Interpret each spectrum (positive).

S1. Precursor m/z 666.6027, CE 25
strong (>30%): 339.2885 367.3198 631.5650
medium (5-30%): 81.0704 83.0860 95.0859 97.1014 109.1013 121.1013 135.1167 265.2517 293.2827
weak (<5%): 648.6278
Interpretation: Level 3: DG 18:1_20:1 | C41H76O5 | [M+NH4]+. Chain lengths come from the fragments; sn-positions and double-bond positions are open. Retention 13.0 min.
Annotated peaks: 631.5650 C41H75O4+ loss of H2O + NH3 | 367.3198 C23H43O3+ | 339.2885 C21H39O3+ | 135.1167 C10H15+ | 121.1013 C9H13+ | 109.1013 C8H13+ | 97.1014 C7H13+ | 95.0859 C7H11+ | 83.0860 C6H11+ | 81.0704 C6H9+

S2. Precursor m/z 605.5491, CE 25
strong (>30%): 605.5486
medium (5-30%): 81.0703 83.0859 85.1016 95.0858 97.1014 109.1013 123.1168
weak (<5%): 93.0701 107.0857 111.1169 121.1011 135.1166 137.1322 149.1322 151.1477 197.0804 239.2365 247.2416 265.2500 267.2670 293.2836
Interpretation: Ion formula C39H73O4+; adduct and structure open. Class: Glycerolipids. Retention 13.0 min.
Annotated peaks: 605.5486 C39H73O4+ precursor | 293.2836 C20H37O+ | 247.2416 C18H31+ | 239.2365 C16H31O+ | 197.0804 C10H13O4+ | 151.1477 C11H19+ | 149.1322 C11H17+ | 137.1322 C10H17+ | 135.1166 C10H15+ | 123.1168 C9H15+ | 121.1011 C9H13+ | 111.1169 C8H15+ | 109.1013 C8H13+ | 107.0857 C8H11+ | 97.1014 C7H13+ | 95.0858 C7H11+ | 93.0701 C7H9+ | 85.1016 C6H13+ | 83.0859 C6H11+ | 81.0703 C6H9+

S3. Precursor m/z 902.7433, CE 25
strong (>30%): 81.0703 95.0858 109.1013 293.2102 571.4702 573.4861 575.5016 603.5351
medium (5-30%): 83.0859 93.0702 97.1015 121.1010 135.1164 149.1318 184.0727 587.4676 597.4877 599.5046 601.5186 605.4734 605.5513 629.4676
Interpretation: Ion formula C55H100NO8+; adduct and structure open. Class: Glycerolipids. Retention 13.0 min.
Annotated peaks: 629.4676 C38H63NO6+• | 605.5513 C39H73O4+ | 603.5351 C39H71O4+ | 601.5186 C39H69O4+ | 599.5046 C39H67O4+ | 597.4877 C39H65O4+ | 587.4676 C37H63O5+ | 573.4861 C37H65O4+ | 184.0727 C9H12O4+• | 149.1318 C11H17+ | 135.1164 C10H15+ | 121.1010 C9H13+ | 109.1013 C8H13+ | 97.1015 C7H13+ | 95.0858 C7H11+ | 93.0702 C7H9+ | 83.0859 C6H11+ | 81.0703 C6H9+

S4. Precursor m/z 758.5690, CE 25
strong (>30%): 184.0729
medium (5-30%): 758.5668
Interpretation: phosphatidylcholine; PC 34:2; C42H80NO8P; [M+H]+. Retention 13.0 min.
Annotated peaks: 758.5668 C42H81NO8P+ precursor | 184.0729 C5H15NO4P+

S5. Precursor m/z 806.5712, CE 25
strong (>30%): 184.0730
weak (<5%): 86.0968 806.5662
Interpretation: Lipid PC 38:6 (C46H80NO8P, [M+H]+); chains and positions are not fixed. Retention 13.0 min.
Annotated peaks: 806.5662 C46H81NO8P+ precursor | 184.0730 C5H15NO4P+ | 86.0968 C5H12N+

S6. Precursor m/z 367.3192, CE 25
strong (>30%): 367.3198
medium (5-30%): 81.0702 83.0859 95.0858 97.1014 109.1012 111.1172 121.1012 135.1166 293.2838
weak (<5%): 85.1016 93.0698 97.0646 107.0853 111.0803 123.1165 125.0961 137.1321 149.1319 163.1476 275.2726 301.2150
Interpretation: Ion formula C23H43O3+; adduct and structure open. Class: Glycerolipids. Retention 13.0 min.
Annotated peaks: 367.3198 C23H43O3+ precursor | 293.2838 C20H37O+ loss of C3H6O2 | 275.2726 C20H35+ loss of C3H8O3 | 163.1476 C12H19+ | 149.1319 C11H17+ | 137.1321 C10H17+ | 135.1166 C10H15+ | 125.0961 C8H13O+ | 123.1165 C9H15+ | 121.1012 C9H13+ | 111.1172 C8H15+ | 111.0803 C7H11O+ | 109.1012 C8H13+ | 107.0853 C8H11+ | 97.1014 C7H13+ | 97.0646 C6H9O+ | 95.0858 C7H11+ | 93.0698 C7H9+ | 85.1016 C6H13+ | 83.0859 C6H11+ | 81.0702 C6H9+

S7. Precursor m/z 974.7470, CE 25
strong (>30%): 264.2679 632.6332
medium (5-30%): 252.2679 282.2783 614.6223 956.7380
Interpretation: [M+H]+ of Hex2Cer 18:1;O2/24:0, C54H103NO13; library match, given at the level the spectrum supports. Double-bond positions are not determined. Class: dihexosylceramide. Retention 13.0 min.
Annotated peaks: 956.7380 C54H102NO12+ loss of H2O | 632.6332 C42H82NO2+ | 614.6223 C42H80NO+ | 264.2679 C18H34N+ | 252.2679 C17H34N+

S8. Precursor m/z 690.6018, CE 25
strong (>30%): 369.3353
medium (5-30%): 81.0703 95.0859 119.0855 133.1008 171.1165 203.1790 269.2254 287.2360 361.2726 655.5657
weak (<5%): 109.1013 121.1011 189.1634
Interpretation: Head-group and chain ions give diacylglycerol: DG 20:0_20:4, C43H76O5, [M+NH4]+. Double-bond positions are not determined. Retention 13.0 min.
Annotated peaks: 655.5657 C43H75O4+ loss of H2O + NH3 | 203.1790 C15H23+ | 189.1634 C14H21+ | 171.1165 C13H15+ | 133.1008 C10H13+ | 121.1011 C9H13+ | 119.0855 C9H11+ | 109.1013 C8H13+ | 95.0859 C7H11+ | 81.0703 C6H9+

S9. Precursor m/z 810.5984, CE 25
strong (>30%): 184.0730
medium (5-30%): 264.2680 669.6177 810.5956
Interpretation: Level 3: PC 38:4 | C46H84NO8P | [M+H]+. Sum composition; the individual chains are not resolved. Retention 13.0 min.
Annotated peaks: 810.5956 C46H85NO8P+ precursor | 669.6177 C45H81O3+ loss of CH4NO5P | 264.2680 C18H34N+ | 184.0730 C5H15NO4P+

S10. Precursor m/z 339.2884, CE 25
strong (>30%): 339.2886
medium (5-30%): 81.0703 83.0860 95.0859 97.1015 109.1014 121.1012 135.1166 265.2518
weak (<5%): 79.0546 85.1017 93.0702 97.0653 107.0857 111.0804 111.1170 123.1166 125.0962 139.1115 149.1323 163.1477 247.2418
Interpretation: Ion formula C21H39O3+; adduct and structure open. Class: Glycerolipids. May be an in-source fragment. Retention 13.0 min.
Annotated peaks: 339.2886 C21H39O3+ precursor | 247.2418 C18H31+ loss of C3H8O3 | 163.1477 C12H19+ loss of C9H20O3 | 149.1323 C11H17+ loss of C10H22O3 | 139.1115 C9H15O+ | 135.1166 C10H15+ | 125.0962 C8H13O+ | 123.1166 C9H15+ | 121.1012 C9H13+ | 111.1170 C8H15+ | 111.0804 C7H11O+ | 109.1014 C8H13+ | 107.0857 C8H11+ | 97.1015 C7H13+ | 97.0653 C6H9O+ | 95.0859 C7H11+ | 93.0702 C7H9+ | 85.1017 C6H13+ | 83.0860 C6H11+ | 81.0703 C6H9+ | 79.0546 C6H7+

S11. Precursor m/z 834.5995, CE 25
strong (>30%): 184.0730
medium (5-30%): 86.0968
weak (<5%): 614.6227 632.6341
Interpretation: Fragments are those of a phosphatidylcholine. Mass fits PC 40:6, C48H84NO8P, as [M+H]+. Retention 13.1 min.
Annotated peaks: 632.6341 C42H82NO2+ | 614.6227 C42H80NO+ | 184.0730 C5H15NO4P+ | 86.0968 C5H12N+

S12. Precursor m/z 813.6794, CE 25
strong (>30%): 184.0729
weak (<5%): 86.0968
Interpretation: C47H94N2O6P+; most likely C47H93N2O6P as [M+H]+. No structure assigned. Class: Sphingolipids. Retention 13.1 min.
Annotated peaks: 184.0729 C5H15NO4P+ | 86.0968 C5H12N+

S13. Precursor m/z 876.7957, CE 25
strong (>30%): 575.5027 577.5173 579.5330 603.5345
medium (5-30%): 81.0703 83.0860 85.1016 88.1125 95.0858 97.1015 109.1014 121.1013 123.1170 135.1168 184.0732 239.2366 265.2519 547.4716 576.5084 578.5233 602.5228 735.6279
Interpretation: [M+NH4]+ of TG 52:2, C55H102O6 (rule-based lipid annotation). Retention 13.1 min.
Annotated peaks: 603.5345 C39H71O4+ | 575.5027 C37H67O4+ | 547.4716 C35H63O4+ | 265.2519 C18H33O+ | 239.2366 C16H31O+ | 135.1168 C10H15+ | 123.1170 C9H15+ | 121.1013 C9H13+ | 109.1014 C8H13+ | 97.1015 C7H13+ | 95.0858 C7H11+ | 88.1125 C5H14N+ | 85.1016 C6H13+ | 83.0860 C6H11+ | 81.0703 C6H9+

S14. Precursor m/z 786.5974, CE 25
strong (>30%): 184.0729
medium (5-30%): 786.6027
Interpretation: Ion formula C44H85NO8P+; adduct and structure open. Class: Glycerophospholipids. Retention 13.1 min.
Annotated peaks: 786.6027 C44H85NO8P+ precursor | 184.0729 C5H15NO4P+

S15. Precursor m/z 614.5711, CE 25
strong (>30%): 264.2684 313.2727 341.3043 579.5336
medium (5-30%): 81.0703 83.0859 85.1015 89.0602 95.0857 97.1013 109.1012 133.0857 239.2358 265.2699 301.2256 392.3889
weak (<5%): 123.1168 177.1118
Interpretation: Ion formula C37H76NO5+; adduct and structure open. Class: Glycerolipids. Retention 13.1 min.
Annotated peaks: 579.5336 C37H71O4+ loss of H2O + NH3 | 341.3043 C21H41O3+ | 264.2684 C18H34N+ | 123.1168 C9H15+ | 109.1012 C8H13+ | 97.1013 C7H13+ | 95.0857 C7H11+ | 85.1015 C6H13+ | 83.0859 C6H11+ | 81.0703 C6H9+

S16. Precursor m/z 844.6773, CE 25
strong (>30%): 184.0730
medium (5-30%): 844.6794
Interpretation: [M+H]+ of PC 40:1, C48H94NO8P (rule-based lipid annotation). Only the total of carbons and double bonds is known. Retention 13.1 min.
Annotated peaks: 844.6794 C48H95NO8P+ precursor | 184.0730 C5H15NO4P+

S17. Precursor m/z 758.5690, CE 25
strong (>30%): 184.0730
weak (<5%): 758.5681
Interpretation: Fragments are those of a phosphatidylcholine. Mass fits PC 34:2, C42H80NO8P, as [M+H]+. Only the total of carbons and double bonds is known. Retention 13.1 min.
Annotated peaks: 758.5681 C42H81NO8P+ precursor | 184.0730 C5H15NO4P+

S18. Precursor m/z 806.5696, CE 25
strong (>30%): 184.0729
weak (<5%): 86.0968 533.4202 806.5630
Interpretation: Level 3: PC 38:6 | C46H80NO8P | [M+H]+. Sum composition; the individual chains are not resolved. Retention 13.1 min.
Annotated peaks: 806.5630 C46H81NO8P+ precursor | 533.4202 C33H57O5+ | 184.0729 C5H15NO4P+ | 86.0968 C5H12N+

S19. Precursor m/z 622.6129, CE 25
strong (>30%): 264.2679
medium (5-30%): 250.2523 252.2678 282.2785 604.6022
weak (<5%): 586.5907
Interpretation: Fragments are those of a ceramide. Mass fits Cer 18:1;O2/22:0, C40H79NO3, as [M+H]+. Retention 13.1 min.
Annotated peaks: 604.6022 C40H78NO2+ loss of H2O | 586.5907 C40H76NO+ loss of 2 H2O | 282.2785 C18H36NO+ | 264.2679 C18H34N+ | 250.2523 C17H32N+

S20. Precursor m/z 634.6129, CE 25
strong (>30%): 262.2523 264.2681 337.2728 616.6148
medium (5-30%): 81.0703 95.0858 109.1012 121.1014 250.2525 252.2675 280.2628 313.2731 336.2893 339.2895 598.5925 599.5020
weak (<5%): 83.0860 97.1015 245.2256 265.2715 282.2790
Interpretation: Lipid: Cer 41:2;O2 (C41H79NO3, [M+H]+). Retention 13.1 min.
Annotated peaks: 598.5925 C41H76NO+ loss of 2 H2O | 339.2895 C21H39O3+ | 337.2728 C21H37O3+ | 336.2893 C21H38NO2+ | 313.2731 C19H37O3+ | 282.2790 C18H36NO+ | 280.2628 C18H34NO+ | 264.2681 C18H34N+ | 262.2523 C18H32N+ | 250.2525 C17H32N+ | 121.1014 C9H13+ | 109.1012 C8H13+ | 97.1015 C7H13+ | 95.0858 C7H11+ | 83.0860 C6H11+ | 81.0703 C6H9+

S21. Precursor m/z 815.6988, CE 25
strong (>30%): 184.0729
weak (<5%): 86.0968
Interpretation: Lipid SM 42:1;O2 (C47H95N2O6P, [M+H]+); chains and positions are not fixed. Retention 13.1 min.
Annotated peaks: 184.0729 C5H15NO4P+ | 86.0968 C5H12N+

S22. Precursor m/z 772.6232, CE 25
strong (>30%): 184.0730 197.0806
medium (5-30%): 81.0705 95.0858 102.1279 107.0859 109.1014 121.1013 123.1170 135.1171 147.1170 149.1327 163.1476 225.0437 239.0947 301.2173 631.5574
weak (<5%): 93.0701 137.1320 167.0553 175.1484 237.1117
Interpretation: [M+H]+ of PC O-36:2, C44H86NO7P (rule-based lipid annotation). Only the total of carbons and double bonds is known. Retention 13.1 min.
Annotated peaks: 301.2173 C20H29O2+ | 237.1117 C13H17O4+ | 197.0806 C10H13O4+ | 184.0730 C5H15NO4P+ | 175.1484 C13H19+ | 163.1476 C12H19+ | 149.1327 C11H17+ | 147.1170 C11H15+ | 137.1320 C10H17+ | 135.1171 C10H15+ | 123.1170 C9H15+ | 121.1013 C9H13+ | 109.1014 C8H13+ | 107.0859 C8H11+ | 102.1279 C6H16N+ | 95.0858 C7H11+ | 93.0701 C7H9+ | 81.0705 C6H9+

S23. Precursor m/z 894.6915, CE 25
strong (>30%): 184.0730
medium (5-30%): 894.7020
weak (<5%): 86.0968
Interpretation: C52H97NO8P+; most likely C52H96NO8P as [M+H]+. No structure assigned. Class: Glycerophospholipids. Retention 13.2 min.
Annotated peaks: 894.7020 C52H97NO8P+ precursor | 184.0730 C5H15NO4P+ | 86.0968 C5H12N+

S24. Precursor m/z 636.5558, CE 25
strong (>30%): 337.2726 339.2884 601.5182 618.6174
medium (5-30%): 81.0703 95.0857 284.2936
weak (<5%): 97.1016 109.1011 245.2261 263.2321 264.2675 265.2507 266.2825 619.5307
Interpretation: [M+NH4]+ of DG 18:1_18:2, C39H70O5 (rule-based lipid annotation). Retention 13.2 min.
Annotated peaks: 619.5307 C39H71O5+ loss of NH3 | 601.5182 C39H69O4+ loss of H2O + NH3 | 245.2261 C18H29+ | 109.1011 C8H13+ | 97.1016 C7H13+ | 95.0857 C7H11+ | 81.0703 C6H9+

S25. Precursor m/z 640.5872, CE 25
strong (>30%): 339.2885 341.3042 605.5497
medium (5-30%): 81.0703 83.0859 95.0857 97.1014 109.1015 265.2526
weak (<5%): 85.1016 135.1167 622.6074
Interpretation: Head-group and chain ions give diacylglycerol: DG 18:0_18:1, C39H74O5, [M+NH4]+. Double-bond positions are not determined. Retention 13.2 min.
Annotated peaks: 605.5497 C39H73O4+ loss of H2O + NH3 | 341.3042 C21H41O3+ | 339.2885 C21H39O3+ | 265.2526 C18H33O+ | 135.1167 C10H15+ | 109.1015 C8H13+ | 97.1014 C7H13+ | 95.0857 C7H11+ | 85.1016 C6H13+ | 83.0859 C6H11+ | 81.0703 C6H9+

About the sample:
Mass spectrometer: Thermo Q Exactive Plus Orbitrap
Method: positive mode, reversed phase C18
Run type: pooled QC
Sample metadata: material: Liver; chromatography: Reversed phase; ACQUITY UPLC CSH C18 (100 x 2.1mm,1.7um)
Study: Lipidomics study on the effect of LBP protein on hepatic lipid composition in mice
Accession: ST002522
